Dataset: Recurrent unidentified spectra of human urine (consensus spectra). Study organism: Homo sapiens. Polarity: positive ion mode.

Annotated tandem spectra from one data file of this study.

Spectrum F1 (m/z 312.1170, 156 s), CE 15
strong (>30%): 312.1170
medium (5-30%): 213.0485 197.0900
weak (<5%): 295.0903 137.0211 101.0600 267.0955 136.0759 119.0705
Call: Ion C11H19N3NaO6+, likely [M+Na]+ of C11H19N3O6; structure open.
Peak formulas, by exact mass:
- m/z 101.0600 C5H9O2+
- m/z 119.0705 C5H11O3+
- m/z 136.0759 C8H10NO+
- m/z 137.0211 C5H6NaO3+
- m/z 197.0900 C7H14N2NaO3+
- m/z 213.0485 C6H10N2NaO5+ loss of C5H9NO
- m/z 267.0955 C10H16N2NaO5+ loss of CH3NO
- m/z 295.0903 C11H16N2NaO6+ loss of NH3
- m/z 312.1170 C11H19N3NaO6+ precursor

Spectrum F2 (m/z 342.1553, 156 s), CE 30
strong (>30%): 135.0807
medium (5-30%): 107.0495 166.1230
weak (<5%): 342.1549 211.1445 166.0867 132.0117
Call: The ion is C16H24NO7+.
Peak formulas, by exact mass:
- m/z 107.0495 C7H7O+
- m/z 135.0807 C9H11O+
- m/z 166.1230 C10H16NO+
- m/z 342.1549 C16H24NO7+ precursor

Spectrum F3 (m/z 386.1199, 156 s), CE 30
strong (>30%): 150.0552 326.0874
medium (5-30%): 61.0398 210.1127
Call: Formula C15H19N3O9 ([M+H]+), rings plus double bonds: 8. No structure assigned.
Peak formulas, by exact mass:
- m/z 150.0552 C8H8NO2+
- m/z 210.1127 C11H16NO3+
- m/z 326.0874 C14H16NO8+ loss of CH4N2O

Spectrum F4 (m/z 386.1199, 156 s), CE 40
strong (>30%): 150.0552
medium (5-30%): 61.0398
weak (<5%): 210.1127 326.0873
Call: Formula only (level 4): C15H19N3O9, [M+H]+.
Peak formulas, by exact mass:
- m/z 150.0552 C8H8NO2+

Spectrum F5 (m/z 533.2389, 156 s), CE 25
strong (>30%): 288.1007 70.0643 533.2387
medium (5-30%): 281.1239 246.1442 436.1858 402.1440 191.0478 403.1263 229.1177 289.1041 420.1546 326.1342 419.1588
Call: Ion C21H37N6O8S+, likely [M+H]+ of C21H36N6O8S; structure open.
Peak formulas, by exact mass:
- m/z 70.0643 C4H8N+
- m/z 402.1440 C15H24N5O6S+
- m/z 420.1546 C15H26N5O7S+
- m/z 436.1858 C16H30N5O7S+ loss of C5H7NO
- m/z 533.2387 C21H37N6O8S+ precursor
